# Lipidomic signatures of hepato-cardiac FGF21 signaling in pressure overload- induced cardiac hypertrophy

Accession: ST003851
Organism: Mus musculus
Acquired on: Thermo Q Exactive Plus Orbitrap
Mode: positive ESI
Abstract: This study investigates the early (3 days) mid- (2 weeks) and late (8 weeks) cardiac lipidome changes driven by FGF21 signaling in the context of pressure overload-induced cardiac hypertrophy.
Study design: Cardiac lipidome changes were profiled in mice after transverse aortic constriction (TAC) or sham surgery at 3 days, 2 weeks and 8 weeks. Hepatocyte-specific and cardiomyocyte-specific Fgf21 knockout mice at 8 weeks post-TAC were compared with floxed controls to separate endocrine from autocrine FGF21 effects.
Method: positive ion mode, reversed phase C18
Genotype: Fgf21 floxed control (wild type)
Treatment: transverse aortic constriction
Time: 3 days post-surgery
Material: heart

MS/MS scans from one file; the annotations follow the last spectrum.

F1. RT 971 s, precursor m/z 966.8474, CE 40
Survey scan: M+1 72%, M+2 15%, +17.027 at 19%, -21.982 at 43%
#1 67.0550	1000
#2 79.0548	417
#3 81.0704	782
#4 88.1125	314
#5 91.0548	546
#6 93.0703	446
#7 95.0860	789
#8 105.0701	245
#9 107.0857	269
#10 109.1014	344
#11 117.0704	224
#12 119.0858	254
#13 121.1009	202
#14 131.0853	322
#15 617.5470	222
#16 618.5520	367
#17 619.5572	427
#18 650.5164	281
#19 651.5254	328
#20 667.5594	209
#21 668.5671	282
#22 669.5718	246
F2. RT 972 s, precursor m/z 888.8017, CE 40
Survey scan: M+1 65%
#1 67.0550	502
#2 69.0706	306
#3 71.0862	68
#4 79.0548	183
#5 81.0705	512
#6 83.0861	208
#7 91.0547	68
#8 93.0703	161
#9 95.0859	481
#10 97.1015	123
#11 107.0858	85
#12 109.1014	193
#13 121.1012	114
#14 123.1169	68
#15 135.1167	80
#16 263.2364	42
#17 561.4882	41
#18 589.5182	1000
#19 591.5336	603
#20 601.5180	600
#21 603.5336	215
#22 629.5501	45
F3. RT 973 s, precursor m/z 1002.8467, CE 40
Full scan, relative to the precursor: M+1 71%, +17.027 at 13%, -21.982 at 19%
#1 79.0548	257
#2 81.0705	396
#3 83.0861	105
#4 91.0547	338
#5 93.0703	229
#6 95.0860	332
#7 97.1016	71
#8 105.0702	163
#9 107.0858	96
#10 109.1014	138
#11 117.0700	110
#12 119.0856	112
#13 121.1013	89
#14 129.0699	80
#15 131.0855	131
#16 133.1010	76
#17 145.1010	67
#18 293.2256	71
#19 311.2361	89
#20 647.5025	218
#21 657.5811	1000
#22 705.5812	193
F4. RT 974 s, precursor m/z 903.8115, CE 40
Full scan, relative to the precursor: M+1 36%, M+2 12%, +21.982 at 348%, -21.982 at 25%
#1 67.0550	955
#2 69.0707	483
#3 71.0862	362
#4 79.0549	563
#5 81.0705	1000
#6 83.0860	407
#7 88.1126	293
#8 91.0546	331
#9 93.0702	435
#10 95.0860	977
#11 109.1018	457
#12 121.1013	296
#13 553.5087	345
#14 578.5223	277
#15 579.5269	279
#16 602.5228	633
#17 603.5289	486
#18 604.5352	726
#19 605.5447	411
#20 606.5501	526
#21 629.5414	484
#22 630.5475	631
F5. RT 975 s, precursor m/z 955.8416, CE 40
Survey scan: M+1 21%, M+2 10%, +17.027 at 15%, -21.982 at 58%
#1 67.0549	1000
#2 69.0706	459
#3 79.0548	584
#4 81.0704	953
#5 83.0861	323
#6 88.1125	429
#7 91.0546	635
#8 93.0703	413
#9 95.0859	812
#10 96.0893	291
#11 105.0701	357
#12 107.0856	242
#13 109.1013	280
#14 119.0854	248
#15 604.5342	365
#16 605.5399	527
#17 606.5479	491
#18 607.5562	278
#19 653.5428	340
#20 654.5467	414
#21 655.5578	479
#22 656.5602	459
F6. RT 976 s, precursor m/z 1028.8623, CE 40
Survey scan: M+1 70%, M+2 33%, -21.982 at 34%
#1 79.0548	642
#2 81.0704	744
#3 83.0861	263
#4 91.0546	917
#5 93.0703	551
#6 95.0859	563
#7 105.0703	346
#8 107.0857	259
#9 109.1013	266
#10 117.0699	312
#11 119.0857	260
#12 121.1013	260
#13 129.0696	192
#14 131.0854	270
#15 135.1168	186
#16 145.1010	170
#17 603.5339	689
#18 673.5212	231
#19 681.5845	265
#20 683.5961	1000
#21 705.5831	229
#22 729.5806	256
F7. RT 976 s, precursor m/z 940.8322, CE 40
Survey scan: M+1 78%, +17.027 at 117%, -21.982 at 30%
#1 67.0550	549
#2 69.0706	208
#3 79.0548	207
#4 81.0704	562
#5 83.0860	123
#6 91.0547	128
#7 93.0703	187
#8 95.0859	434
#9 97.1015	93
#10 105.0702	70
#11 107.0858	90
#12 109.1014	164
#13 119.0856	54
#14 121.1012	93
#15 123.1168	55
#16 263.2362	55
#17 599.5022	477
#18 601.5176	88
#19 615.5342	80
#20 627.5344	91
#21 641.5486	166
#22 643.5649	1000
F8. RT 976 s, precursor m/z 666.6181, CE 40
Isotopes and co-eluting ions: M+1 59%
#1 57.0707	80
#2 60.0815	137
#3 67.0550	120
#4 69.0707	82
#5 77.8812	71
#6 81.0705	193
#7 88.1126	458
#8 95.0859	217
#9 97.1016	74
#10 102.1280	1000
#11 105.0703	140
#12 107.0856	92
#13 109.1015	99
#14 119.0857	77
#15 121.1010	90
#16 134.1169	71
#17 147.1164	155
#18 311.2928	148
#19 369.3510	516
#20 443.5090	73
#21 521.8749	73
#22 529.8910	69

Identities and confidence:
F1 (966.8474): The ion is C62H112NO6+. Class: Glycerolipids.
Peaks:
669.5718 C43H75NO4+•
668.5671 C43H74NO4+
667.5594 C43H73NO4+•
651.5254 C42H69NO4+•
619.5572 C39H73NO4+•
131.0853 C10H11+
121.1009 C9H13+
119.0858 C9H11+
117.0704 C9H9+
109.1014 C8H13+
107.0857 C8H11+
105.0701 C8H9+
95.0860 C7H11+
93.0703 C7H9+
91.0548 C7H7+
81.0704 C6H9+
79.0548 C6H7+
67.0550 C5H7+
F2 (888.8017): Level 3: TG 53:3 | C56H102O6 | [M+NH4]+.
Peaks:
629.5501 C41H73O4+
603.5336 C39H71O4+
601.5180 C39H69O4+
591.5336 C38H71O4+
589.5182 C38H69O4+
561.4882 C36H65O4+
263.2364 C18H31O+
135.1167 C10H15+
123.1169 C9H15+
121.1012 C9H13+
109.1014 C8H13+
107.0858 C8H11+
97.1015 C7H13+
95.0859 C7H11+
93.0703 C7H9+
91.0547 C7H7+
83.0861 C6H11+
81.0705 C6H9+
79.0548 C6H7+
71.0862 C5H11+
69.0706 C5H9+
67.0550 C5H7+
F3 (1002.8467): [M+NH4]+ of TG 62:9, C65H108O6 (rule-based lipid annotation).
Peaks:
705.5812 C47H77O4+
657.5811 C43H77O4+
647.5025 C43H67O4+
311.2361 C22H31O+
293.2256 C22H29+
145.1010 C11H13+
133.1010 C10H13+
131.0855 C10H11+
129.0699 C10H9+
121.1013 C9H13+
119.0856 C9H11+
117.0700 C9H9+
109.1014 C8H13+
107.0858 C8H11+
105.0702 C8H9+
97.1016 C7H13+
95.0860 C7H11+
93.0703 C7H9+
91.0547 C7H7+
83.0861 C6H11+
81.0705 C6H9+
79.0548 C6H7+
F4 (903.8115): The ion is C56H107N2O6+. Another ion of the same compound would help confirm this.
Peaks:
630.5475 C40H72NO4+
629.5414 C40H71NO4+•
606.5501 C38H72NO4+
605.5447 C34H73N2O6+
604.5352 C38H70NO4+
603.5289 C34H71N2O6+
121.1013 C9H13+
109.1018 C8H13+
95.0860 C7H11+
93.0702 C7H9+
91.0546 C7H7+
88.1126 C5H14N+
83.0860 C6H11+
81.0705 C6H9+
79.0549 C6H7+
71.0862 C5H11+
69.0707 C5H9+
67.0550 C5H7+
F5 (955.8416): The ion is C60H111N2O6+. Another ion of the same compound would help confirm this.
Peaks:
656.5602 C42H74NO4+
655.5578 C42H73NO4+•
654.5467 C42H72NO4+
653.5428 C42H71NO4+•
607.5562 C41H71N2O+
606.5479 C38H72NO4+
605.5399 C38H71NO4+•
604.5342 C38H70NO4+
119.0854 C9H11+
109.1013 C8H13+
107.0856 C8H11+
105.0701 C8H9+
95.0859 C7H11+
93.0703 C7H9+
91.0546 C7H7+
88.1125 C5H14N+
83.0861 C6H11+
81.0704 C6H9+
79.0548 C6H7+
69.0706 C5H9+
67.0549 C5H7+
F6 (1028.8623): The ion is C67H114NO6+. Class: Glycerolipids.
Peaks:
729.5806 C49H77O4+
705.5831 C47H77O4+
683.5961 C45H79O4+
681.5845 C45H77O4+
673.5212 C45H69O4+
603.5339 C39H71O4+
145.1010 C11H13+
135.1168 C10H15+
131.0854 C10H11+
129.0696 C10H9+
121.1013 C9H13+
119.0857 C9H11+
117.0699 C9H9+
109.1013 C8H13+
107.0857 C8H11+
105.0703 C8H9+
95.0859 C7H11+
93.0703 C7H9+
91.0546 C7H7+
83.0861 C6H11+
81.0704 C6H9+
79.0548 C6H7+
F7 (940.8322): Lipid: TG 57:5 (C60H106O6, [M+NH4]+).
Peaks:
643.5649 C42H75O4+
641.5486 C42H73O4+
627.5344 C41H71O4+
615.5342 C40H71O4+
601.5176 C39H69O4+
599.5022 C39H67O4+
263.2362 C18H31O+
123.1168 C9H15+
121.1012 C9H13+
119.0856 C9H11+
109.1014 C8H13+
107.0858 C8H11+
105.0702 C8H9+
97.1015 C7H13+
95.0859 C7H11+
93.0703 C7H9+
91.0547 C7H7+
83.0860 C6H11+
81.0704 C6H9+
79.0548 C6H7+
69.0706 C5H9+
67.0550 C5H7+
F8 (666.6181): The ion is C45H80NO2+. Class: Steroids and steroid derivatives.
Peaks:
369.3510 C27H45+
147.1164 C11H15+
121.1010 C9H13+
119.0857 C9H11+
109.1015 C8H13+
107.0856 C8H11+
105.0703 C8H9+
97.1016 C7H13+
95.0859 C7H11+
81.0705 C6H9+
69.0707 C5H9+
67.0550 C5H7+
57.0707 C4H9+
